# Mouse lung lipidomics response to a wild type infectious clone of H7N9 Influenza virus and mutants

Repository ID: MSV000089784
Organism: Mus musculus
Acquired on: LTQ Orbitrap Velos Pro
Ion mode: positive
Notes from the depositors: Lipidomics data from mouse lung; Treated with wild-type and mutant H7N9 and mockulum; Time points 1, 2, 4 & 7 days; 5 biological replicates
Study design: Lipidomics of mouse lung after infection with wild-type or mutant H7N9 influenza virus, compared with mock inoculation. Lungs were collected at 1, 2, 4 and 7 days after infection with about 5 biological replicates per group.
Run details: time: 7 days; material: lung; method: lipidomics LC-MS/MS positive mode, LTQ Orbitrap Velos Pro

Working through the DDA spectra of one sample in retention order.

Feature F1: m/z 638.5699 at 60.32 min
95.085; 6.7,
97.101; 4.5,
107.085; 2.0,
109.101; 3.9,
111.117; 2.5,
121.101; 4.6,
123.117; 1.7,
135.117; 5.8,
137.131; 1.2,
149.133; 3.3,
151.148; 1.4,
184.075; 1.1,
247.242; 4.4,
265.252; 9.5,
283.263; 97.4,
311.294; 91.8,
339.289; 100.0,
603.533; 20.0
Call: diacylglycerol; DG 18:1_18:1; C39H72O5; [M+NH4]+.

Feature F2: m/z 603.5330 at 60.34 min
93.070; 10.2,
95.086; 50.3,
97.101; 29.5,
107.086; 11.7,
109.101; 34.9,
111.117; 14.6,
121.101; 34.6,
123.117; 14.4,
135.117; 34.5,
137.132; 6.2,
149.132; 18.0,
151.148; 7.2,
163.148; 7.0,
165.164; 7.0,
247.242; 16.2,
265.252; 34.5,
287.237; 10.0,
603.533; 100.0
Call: The ion is C39H71O4+.

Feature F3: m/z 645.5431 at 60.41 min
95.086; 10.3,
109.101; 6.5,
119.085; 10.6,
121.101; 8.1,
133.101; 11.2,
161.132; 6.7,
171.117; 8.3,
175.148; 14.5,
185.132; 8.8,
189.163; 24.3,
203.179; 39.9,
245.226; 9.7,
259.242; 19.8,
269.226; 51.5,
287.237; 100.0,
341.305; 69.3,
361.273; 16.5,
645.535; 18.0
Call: Peaks explained: 341.305 C21H41O3+, 287.237 C20H31O+, 269.226 C20H29+, 203.179 C15H23+. Ion C41H73O5+, likely [M+H]+ of C41H72O5; structure open.

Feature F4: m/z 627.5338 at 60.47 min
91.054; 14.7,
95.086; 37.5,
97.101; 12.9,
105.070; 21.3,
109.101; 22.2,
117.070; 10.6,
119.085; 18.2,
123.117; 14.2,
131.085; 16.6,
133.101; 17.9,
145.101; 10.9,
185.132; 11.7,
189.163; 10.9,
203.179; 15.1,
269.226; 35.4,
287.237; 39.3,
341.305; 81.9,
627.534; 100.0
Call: Ion C41H71O4+, likely [M+H-H2O]+ of C41H72O5; structure open.

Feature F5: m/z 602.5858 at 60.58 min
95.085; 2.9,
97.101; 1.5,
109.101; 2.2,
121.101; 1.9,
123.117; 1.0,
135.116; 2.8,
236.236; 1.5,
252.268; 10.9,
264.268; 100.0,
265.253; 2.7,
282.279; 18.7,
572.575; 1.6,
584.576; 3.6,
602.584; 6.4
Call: ceramide; Cer 18:1;O2/22:1; C40H77NO3; [M+H-H2O]+. Double-bond positions are not determined.

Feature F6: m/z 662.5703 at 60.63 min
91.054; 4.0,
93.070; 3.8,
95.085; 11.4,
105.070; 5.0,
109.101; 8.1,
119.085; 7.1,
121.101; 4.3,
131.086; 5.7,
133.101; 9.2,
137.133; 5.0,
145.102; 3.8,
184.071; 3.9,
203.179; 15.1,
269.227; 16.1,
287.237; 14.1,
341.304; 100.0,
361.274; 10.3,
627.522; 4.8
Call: Level 3: C41H72O5 | [M+NH4]+ | DG 18:0_20:4 or isomer.

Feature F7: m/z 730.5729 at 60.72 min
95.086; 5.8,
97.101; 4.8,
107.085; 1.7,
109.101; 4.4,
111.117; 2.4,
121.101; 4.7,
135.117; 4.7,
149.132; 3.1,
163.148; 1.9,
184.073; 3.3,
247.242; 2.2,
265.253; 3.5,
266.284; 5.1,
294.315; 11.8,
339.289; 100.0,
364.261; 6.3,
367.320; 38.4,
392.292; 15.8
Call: Peaks explained: 392.292 C20H43NO4P+, 367.320 C23H43O3+, 339.289 C21H39O3+. The ion is C41H81NO7P+.

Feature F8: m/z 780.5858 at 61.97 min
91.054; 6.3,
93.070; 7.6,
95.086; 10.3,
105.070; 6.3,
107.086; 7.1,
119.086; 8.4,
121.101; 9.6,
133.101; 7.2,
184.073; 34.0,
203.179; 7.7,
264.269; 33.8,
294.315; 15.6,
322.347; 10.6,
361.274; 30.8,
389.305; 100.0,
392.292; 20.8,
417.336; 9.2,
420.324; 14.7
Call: The ion is C45H83NO7P+.

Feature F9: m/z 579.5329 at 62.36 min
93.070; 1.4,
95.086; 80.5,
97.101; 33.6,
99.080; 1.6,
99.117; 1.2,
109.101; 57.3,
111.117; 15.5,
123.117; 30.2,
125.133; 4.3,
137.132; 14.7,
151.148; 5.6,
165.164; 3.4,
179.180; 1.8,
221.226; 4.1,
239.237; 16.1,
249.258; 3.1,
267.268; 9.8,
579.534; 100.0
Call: Peaks explained: 239.237 C16H31O+, 123.117 C9H15+, 111.117 C8H15+, 109.101 C8H13+, 97.101 C7H13+, 95.086 C7H11+. The ion is C37H71O4+.

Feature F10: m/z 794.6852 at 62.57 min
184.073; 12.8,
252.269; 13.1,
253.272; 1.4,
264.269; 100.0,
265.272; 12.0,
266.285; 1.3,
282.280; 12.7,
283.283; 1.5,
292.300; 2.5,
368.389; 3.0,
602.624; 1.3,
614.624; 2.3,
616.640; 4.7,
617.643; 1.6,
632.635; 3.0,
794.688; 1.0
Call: Ion C48H92NO7+, likely [M+H-H2O]+ of C48H93NO8; structure open. Likely class: Sphingolipids.

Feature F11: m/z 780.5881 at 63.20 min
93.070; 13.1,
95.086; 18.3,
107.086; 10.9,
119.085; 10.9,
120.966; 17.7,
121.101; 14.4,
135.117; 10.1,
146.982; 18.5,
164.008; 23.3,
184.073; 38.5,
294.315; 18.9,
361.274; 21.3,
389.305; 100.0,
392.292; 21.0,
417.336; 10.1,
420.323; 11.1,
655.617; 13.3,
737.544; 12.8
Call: Fragment formulas: 389.305 C25H41O3+, 361.274 C23H37O3+, 184.073 C5H15NO4P+. The ion is C45H83NO7P+. Likely class: Glycerophospholipids.

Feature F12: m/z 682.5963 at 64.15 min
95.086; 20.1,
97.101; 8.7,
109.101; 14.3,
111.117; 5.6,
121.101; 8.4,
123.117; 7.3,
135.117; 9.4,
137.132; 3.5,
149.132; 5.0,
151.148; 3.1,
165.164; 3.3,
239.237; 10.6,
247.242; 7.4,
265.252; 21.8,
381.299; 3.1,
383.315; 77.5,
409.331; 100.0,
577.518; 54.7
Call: Ion C41H80NO6+, likely [M+NH4]+ of C41H76O6; structure open.

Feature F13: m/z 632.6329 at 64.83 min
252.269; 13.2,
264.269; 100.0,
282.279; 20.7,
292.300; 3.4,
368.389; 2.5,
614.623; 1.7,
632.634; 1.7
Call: Main product ions: 282.279 C18H36NO+, 264.269 C18H34N+. Level 3: Cer 18:1;O2/24:0 | C42H83NO3 | [M+H-H2O]+. Double-bond positions are not determined.

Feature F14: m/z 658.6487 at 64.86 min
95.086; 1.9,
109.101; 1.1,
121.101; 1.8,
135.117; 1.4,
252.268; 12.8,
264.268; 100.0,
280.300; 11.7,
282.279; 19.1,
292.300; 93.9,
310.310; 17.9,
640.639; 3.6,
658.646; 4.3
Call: Fragments are those of a ceramide. Mass fits Cer 44:2;O2, C44H85NO3, as [M+H-H2O]+.

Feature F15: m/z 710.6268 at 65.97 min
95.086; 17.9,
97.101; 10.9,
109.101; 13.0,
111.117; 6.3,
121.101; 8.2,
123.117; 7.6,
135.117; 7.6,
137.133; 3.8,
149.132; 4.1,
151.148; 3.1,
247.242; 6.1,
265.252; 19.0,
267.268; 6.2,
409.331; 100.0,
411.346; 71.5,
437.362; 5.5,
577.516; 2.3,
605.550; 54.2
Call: Fragments: 605.550 C39H73O4+, 411.346 C25H47O4+, 409.331 C25H45O4+. Level 3: TG 40:1 | C43H80O6 | [M+NH4]+. Sum composition; the individual chains are not resolved.

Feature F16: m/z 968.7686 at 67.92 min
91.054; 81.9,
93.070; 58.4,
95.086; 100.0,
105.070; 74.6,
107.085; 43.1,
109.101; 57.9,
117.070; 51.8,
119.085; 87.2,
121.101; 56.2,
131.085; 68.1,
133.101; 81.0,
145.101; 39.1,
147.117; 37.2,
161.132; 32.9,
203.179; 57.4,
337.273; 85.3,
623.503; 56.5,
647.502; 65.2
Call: [M+NH4]+ of TG 60:12, C63H98O6 (rule-based lipid annotation). Only the total of carbons and double bonds is known.

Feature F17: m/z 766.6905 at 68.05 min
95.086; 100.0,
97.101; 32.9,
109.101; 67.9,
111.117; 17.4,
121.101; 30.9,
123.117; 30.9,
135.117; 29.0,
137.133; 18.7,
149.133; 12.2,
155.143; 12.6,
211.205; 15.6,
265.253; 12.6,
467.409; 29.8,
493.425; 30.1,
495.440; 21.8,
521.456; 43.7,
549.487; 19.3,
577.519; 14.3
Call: Level 3: TG 44:1 | C47H88O6 | [M+NH4]+. Only the total of carbons and double bonds is known.

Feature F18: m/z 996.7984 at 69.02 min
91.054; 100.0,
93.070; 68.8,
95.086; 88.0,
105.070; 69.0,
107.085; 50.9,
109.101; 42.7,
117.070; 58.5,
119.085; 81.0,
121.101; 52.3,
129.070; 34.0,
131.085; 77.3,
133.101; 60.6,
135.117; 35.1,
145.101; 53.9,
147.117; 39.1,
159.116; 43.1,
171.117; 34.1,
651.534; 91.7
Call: [M+NH4]+ of TG 62:12, C65H102O6 (rule-based lipid annotation). Only the total of carbons and double bonds is known.

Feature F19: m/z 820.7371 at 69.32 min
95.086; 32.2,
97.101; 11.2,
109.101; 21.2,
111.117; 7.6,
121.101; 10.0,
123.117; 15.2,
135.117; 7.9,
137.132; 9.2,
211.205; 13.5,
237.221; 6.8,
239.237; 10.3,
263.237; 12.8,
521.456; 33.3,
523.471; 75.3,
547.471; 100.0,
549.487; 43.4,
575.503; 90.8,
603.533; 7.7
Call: triacylglycerol; TG 48:2; C51H94O6; [M+NH4]+. Only the total of carbons and double bonds is known.

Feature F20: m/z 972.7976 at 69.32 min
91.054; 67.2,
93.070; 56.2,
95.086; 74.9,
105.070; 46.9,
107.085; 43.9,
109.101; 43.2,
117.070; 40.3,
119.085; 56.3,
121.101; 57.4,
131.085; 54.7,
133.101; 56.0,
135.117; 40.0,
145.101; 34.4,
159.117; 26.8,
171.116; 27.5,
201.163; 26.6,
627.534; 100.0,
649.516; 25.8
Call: Level 3: TG 60:10 | C63H102O6 | [M+NH4]+.

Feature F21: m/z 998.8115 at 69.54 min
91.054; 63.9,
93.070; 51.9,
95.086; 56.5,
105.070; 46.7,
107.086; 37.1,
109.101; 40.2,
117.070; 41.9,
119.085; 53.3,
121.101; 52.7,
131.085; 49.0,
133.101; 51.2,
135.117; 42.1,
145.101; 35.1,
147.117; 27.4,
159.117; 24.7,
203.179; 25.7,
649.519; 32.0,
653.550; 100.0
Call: Fragments: 653.550 C43H73O4+, 119.085 C9H11+, 95.086 C7H11+, 91.054 C7H7+. [M+NH4]+ of TG 62:11, C65H104O6 (rule-based lipid annotation). Only the total of carbons and double bonds is known.

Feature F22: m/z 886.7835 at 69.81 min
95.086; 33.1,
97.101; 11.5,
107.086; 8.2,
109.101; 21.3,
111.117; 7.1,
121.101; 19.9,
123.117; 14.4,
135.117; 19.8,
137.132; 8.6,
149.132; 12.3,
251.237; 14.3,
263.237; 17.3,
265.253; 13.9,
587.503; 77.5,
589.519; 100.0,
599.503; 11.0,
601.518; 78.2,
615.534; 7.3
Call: Fragment formulas: 601.518 C39H69O4+, 589.519 C38H69O4+, 587.503 C38H67O4+, 121.101 C9H13+, 109.101 C8H13+, 95.086 C7H11+. Level 3: TG 53:4 | C56H100O6 | [M+NH4]+. Only the total of carbons and double bonds is known.

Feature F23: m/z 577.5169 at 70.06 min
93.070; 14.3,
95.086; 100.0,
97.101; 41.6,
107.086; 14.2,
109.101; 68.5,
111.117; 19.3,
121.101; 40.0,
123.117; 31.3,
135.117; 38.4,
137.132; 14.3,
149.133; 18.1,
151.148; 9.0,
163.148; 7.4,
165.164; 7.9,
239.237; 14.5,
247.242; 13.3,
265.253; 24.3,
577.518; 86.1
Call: The ion is C37H69O4+.

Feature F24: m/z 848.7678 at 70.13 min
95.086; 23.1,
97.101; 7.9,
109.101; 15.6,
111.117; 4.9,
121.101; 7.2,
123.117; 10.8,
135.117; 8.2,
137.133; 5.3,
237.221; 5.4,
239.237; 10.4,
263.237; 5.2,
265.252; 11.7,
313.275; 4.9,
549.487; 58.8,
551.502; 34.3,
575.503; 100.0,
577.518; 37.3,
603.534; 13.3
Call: [M+NH4]+ of TG 50:2, C53H98O6 (rule-based lipid annotation).

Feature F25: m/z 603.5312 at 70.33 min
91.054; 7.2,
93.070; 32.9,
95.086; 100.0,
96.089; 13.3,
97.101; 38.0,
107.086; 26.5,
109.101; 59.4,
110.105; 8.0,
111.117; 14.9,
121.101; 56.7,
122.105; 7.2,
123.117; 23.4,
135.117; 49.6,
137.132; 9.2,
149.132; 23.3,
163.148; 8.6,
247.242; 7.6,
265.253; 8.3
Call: The ion is C39H71O4+.

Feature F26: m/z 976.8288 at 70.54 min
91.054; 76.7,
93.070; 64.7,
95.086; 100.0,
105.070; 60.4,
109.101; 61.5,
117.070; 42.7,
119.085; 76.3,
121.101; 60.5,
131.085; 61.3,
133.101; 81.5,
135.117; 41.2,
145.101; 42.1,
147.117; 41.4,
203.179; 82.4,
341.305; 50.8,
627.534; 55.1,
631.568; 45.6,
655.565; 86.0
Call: [M+NH4]+ of TG 60:8, C63H106O6 (rule-based lipid annotation). Only the total of carbons and double bonds is known.

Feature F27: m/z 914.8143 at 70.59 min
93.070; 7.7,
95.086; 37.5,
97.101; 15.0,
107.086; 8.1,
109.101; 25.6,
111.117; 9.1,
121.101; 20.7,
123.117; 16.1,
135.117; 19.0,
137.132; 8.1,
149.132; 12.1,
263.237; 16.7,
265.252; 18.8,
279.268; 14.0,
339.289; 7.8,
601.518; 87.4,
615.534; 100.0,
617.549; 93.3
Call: Fragments: 617.549 C40H73O4+, 615.534 C40H71O4+, 601.518 C39H69O4+. Lipid: TG 55:4 (C58H104O6, [M+NH4]+).

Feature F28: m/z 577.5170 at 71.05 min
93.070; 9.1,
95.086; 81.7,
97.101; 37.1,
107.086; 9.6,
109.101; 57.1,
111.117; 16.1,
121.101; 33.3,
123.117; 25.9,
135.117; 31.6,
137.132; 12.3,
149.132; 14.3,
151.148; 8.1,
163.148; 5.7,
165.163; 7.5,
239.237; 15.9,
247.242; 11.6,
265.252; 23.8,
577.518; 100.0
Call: The ion is C37H69O4+.

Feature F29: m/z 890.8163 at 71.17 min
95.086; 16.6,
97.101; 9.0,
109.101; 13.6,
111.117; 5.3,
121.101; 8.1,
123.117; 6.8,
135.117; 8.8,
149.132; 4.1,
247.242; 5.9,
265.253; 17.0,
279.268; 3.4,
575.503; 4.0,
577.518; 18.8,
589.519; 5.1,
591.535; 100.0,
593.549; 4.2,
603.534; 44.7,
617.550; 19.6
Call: Level 3: TG 53:2 | C56H104O6 | [M+NH4]+.
